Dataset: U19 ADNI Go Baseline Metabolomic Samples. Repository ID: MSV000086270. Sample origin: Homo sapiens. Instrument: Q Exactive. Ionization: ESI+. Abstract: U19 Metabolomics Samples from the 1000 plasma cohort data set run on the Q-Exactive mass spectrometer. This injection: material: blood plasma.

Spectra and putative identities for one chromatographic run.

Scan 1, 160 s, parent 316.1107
316.111 100 precursor
283.132 22 C16H17N3O2+•
169.051 7
168.048 86 C8H10NOS+ (loss of C8H8N2O)
154.086 36
153.915 5
149.071 65 C8H9N2O+ (loss of C8H9NOS)
137.083 26 C8H11NO+•
136.076 10 C8H10NO+ (loss of C8H8N2OS)
80.948 10
71.924 5
-> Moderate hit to Omeprazole 4-desmethylthioether, COc1ccc2[nH]c(SCc3ncc(C)c(O)c3C)nc2c1; C16H17N3O2S as [M+H]+. The formula is firmer than the structure. (Organoheterocyclic compounds > Benzimidazoles)

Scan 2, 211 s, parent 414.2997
414.299 74 precursor
339.268 47 C24H35O+ (loss of C2H5NO2)
321.257 52 C24H33+ (loss of C2H7NO3)
215.179 24 C16H23+ (loss of C10H17NO3)
201.164 23 C15H21+
177.127 18 C12H17O+
175.148 26 C13H19+
161.132 30 C12H17+
159.117 17 C12H15+
158.081 42 C7H12NO3+
149.132 26 C11H17+
147.117 29 C11H15+
135.117 26 C10H15+
133.101 18 C10H13+
121.101 20 C9H13+
107.086 29 C8H11+
81.070 22 C6H9+
76.040 100 C2H6NO2+
-> Ion formula C26H40NO3+; adduct and structure open. Likely class: Steroids and steroid derivatives. Confidence 1.00.

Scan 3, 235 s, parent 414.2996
414.300 100 precursor
339.268 59 C24H35O+ (loss of C2H5NO2)
321.257 43 C24H33+ (loss of C2H7NO3)
215.179 49 C16H23+ (loss of C10H17NO3)
201.163 63 C15H21+
189.163 24 C14H21+
175.148 34 C13H19+
161.132 37 C12H17+
158.081 47 C7H12NO3+
149.132 29 C11H17+
147.117 35 C11H15+
135.117 30 C10H15+
133.101 27 C10H13+
121.101 25 C9H13+
107.086 28 C8H11+
95.086 25 C7H11+
81.070 24 C6H9+
76.040 100 C2H6NO2+
-> Ion formula C26H40NO3+; adduct and structure open. Likely class: Steroids and steroid derivatives. Possibly formed in the source. Confidence 1.00.

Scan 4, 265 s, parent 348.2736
313.237 15 C18H33O4+ (loss of H2O + NH3)
297.184 18
296.229 24
295.226 100 C18H31O3+ (loss of 2 H2O + NH3)
277.216 45 C18H29O2+ (loss of H9NO3)
185.117 21 C10H17O3+ (loss of C8H21NO2)
183.138 15 C11H19O2+ (loss of C7H19NO3)
165.127 19 C11H17O+ (loss of C7H21NO4)
163.075 49 C10H11O2+ (loss of C8H27NO3)
147.117 22 C11H15+
139.111 15 C9H15O+
121.101 18 C9H13+
113.096 30 C7H13O+
95.086 29 C7H11+
90.977 43
85.102 17 C6H13+
82.945 40
80.948 19
-> Ion C18H38NO5+, likely [M+NH4]+ of C18H34O5; structure open. Likely class: Fatty Acyls. Confidence 0.97.

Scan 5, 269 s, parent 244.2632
244.263 100 precursor
226.179 3
176.972 3
172.868 2
107.967 12
90.977 6
85.102 5 C6H13+ (loss of C9H21NO)
82.945 3
71.086 10 C5H11+ (loss of C10H23NO)
64.932 2
62.061 25 C2H8NO+ (loss of C13H26)
57.071 13 C4H9+ (loss of C11H25NO)
-> Ion C15H34NO+, likely [M+H]+ of C15H33NO; structure open. Confidence 0.98.
Structure candidates for C15H33NO [M+H]+, most likely first: 2-(tridecan-2-ylamino)ethanol, CCCCCCCCCCCC(C)NCCO: 0.50 | 2-tridecoxyethanamine, CCCCCCCCCCCCCOCCN: 0.05 | something else: 0.45

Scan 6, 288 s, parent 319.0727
319.073 6 precursor
235.033 25
234.039 16
233.036 100 C13H10ClO2+ (*Oc1ccc(C(=O)c2ccc(Cl)cc2)cc1)
140.991 7
139.998 3
138.994 32 C7H4ClO+ (*C(=O)c1ccc(Cl)cc1)
121.028 17 C7H5O2+ (loss of C10H11ClO2)
-> Fenofibric acid, C17H15ClO4, [M+H]+, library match (level 2). SMILES O=C(c1ccc(Cl)cc1)c1ccc(OC(C)(C)C(=O)O)cc1. Class: Benzene and substituted derivatives.

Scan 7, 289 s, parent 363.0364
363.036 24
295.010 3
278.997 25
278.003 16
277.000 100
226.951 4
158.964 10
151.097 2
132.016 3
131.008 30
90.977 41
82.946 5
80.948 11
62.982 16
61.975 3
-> Not annotated.

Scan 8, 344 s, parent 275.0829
275.083 23 precursor
257.322 5
256.262 8
235.033 22
234.040 13
233.036 100 C13H10ClO2+ (loss of C3H6)
157.050 9
140.991 8
140.068 6
138.994 70 C7H4ClO+ (loss of C9H12O)
123.088 5
121.028 35 C7H5O2+ (loss of C9H11Cl)
106.086 7
91.886 5
90.977 24
82.945 10
80.948 41
57.071 7 C4H9+
-> Ion C16H16ClO2+, likely [M+H]+ of C16H15ClO2; structure open. Likely class: Benzene and substituted derivatives. Confidence 0.99.
Structure candidates for C16H15ClO2 [M+H]+, most likely first: (4-chlorophenyl)-(4-propan-2-yloxyphenyl)methanone, CC(C)Oc1ccc(C(=O)c2ccc(Cl)cc2)cc1: 0.18 | (2-chlorophenyl)-(4-propan-2-yloxyphenyl)methanone, CC(C)Oc1ccc(C(=O)c2ccccc2Cl)cc1: 0.08 | (3-chlorophenyl)-(4-propan-2-yloxyphenyl)methanone, CC(C)Oc1ccc(C(=O)c2cccc(Cl)c2)cc1: 0.07 | something else: 0.67
